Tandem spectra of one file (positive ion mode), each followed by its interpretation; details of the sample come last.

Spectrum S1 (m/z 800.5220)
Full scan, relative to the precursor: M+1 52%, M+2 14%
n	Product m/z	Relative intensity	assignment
1	184.0733	100	C5H15NO4P+
2	124.9995	2
3	86.0963	3
Assignment: Ion C46H75NO8P+, likely [M+H]+ of C46H74NO8P; structure open. Class: Glycerophospholipids. Estimated probability 0.96. Observed at 368 s. Collision energy 30.

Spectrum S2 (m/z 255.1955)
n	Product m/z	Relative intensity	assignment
1	249.8823	49
2	186.0514	49
3	167.1081	62
4	135.1172	74	C10H15+
5	125.0956	65	C8H13O+
6	123.1168	73	C9H15+
7	111.0444	100	C6H7O2+
8	109.1014	92	C8H13+
9	95.0855	75	C7H11+
10	83.0849	75	C6H11+
11	62.0601	55
Assignment: Composition C15H27O3+; not identified further. Estimated probability 0.90. Observed at 103 s. Collision energy 30.
Structure candidates for C15H26O3 [M+H]+, most likely first: 3-methyl-1,4-dioxacyclohexadec-6-en-2-one, CC1OCC=CCCCCCCCCCOC1=O (10%) | something else (90%)

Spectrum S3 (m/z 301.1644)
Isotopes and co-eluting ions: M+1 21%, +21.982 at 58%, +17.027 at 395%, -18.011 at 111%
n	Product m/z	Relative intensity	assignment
1	159.0438	75	C10H7O2+
2	137.0969	92
3	99.0436	100	C5H7O2+
4	71.0246	71
Assignment: Composition C15H25O6+; not identified further. Another ion of the same compound would help confirm this. Estimated probability 0.97. Observed at 187 s. Collision energy 30.

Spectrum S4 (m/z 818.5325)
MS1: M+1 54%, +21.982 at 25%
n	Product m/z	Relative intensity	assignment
1	818.5341	2	precursor
2	185.0768	2
3	184.0732	100	C5H15NO4P+
4	124.9999	2
5	104.1069	1
6	86.0964	4
Assignment: [M+H]+ of PC 38:8;O, C46H76NO9P. Estimated probability 0.94. Observed at 287 s. Collision energy 30.

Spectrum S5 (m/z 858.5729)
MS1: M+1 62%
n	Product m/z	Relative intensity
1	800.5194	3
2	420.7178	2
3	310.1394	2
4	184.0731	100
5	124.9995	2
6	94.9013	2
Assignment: Unassigned. Observed at 361 s. Collision energy 30.

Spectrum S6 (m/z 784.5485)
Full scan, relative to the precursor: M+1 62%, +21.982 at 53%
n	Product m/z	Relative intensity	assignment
1	784.5456	4	precursor
2	738.0649	1
3	327.2902	1
4	185.0769	3
5	184.0731	100	C5H15NO4P+
6	86.0964	2
Assignment: Ion formula probably C43H79NO9P+. Observed at 342 s. Collision energy 30.

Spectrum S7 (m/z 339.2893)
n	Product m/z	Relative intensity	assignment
1	123.0808	100	C8H11O+
2	109.1009	72	C8H13+
3	95.0851	100	C7H11+
Assignment: Composition C21H39O3+; not identified further. Possibly formed in the source. Estimated probability 0.96. Observed at 232 s. Collision energy 30.

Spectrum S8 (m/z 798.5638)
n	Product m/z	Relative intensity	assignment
1	739.4315	5
2	657.5093	1
3	616.4407	3
4	615.4368	23	C34H64O7P+
5	593.4587	3
6	184.0731	100	C5H15NO4P+
7	146.9816	20
8	135.1163	1
9	124.9999	1
10	107.0860	2
11	104.1068	1
12	95.0852	1
13	86.0963	10	C5H12N+
Assignment: [M+H]+ of PC 36:4;O, C44H80NO9P. Estimated probability 0.93. Observed at 380 s. Collision energy 30.

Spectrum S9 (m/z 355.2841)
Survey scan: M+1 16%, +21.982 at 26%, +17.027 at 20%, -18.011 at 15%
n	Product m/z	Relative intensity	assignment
1	131.0338	47	C5H7O4+
2	113.0230	100	C5H5O3+
3	109.1009	9	C8H13+
4	71.0856	22	C5H11+
5	57.0700	14	C4H9+
Assignment: Ion C21H39O4+, likely [M+H]+ of C21H38O4; structure open. Estimated probability 0.98. Observed at 311 s. Collision energy 30.

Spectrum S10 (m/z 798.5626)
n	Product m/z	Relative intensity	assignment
1	615.4266	1
2	222.0878	1
3	185.0756	2
4	184.0731	100	C5H15NO4P+
5	124.9998	2
6	86.0962	4
Assignment: [M+H]+ of PC 36:4;O, C44H80NO9P. Estimated probability 0.98. Observed at 341 s. Collision energy 30.

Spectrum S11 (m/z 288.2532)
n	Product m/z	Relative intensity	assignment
1	235.1340	22
2	227.2016	22
3	171.8917	20
4	106.0858	100	C4H12NO2+
5	99.0435	25	C5H7O2+
6	97.0645	36	C6H9O+
7	88.0757	66	C4H10NO+
Assignment: Lauryl diethanolamide, CCCCCCCCCCCC(=O)N(CCO)CCO or a close isomer (C16H33NO3, [M+H]+). Class: Fatty Acyls. Estimated probability 0.94. Observed at 95 s. Collision energy 30.
Structure candidates for C16H33NO3 [M+H]+, most likely first: Lauryl diethanolamide, CCCCCCCCCCCC(=O)N(CCO)CCO (15%) | something else (85%)

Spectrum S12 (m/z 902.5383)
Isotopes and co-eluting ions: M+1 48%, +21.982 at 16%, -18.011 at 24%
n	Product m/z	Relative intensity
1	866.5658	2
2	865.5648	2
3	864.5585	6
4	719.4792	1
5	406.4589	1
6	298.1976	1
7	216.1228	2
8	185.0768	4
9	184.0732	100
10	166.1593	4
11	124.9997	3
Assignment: Not annotated. Observed at 246 s. Collision energy 30.

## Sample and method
Organism: Caenorhabditis elegans
Acquired on: Thermo Orbitrap ID-X Tribrid
Sample: material: whole worms (day 1 adults); method: positive mode lipidomics, C18; genotype: wild type; time: day 1 adult; medium: NGM plates with OP50, 51 mM NaCl; chromatography: Reversed phase; Thermo Accucore Vanquish C18+ UHPLC (100 x 2.1mm, 1.5um)
Title: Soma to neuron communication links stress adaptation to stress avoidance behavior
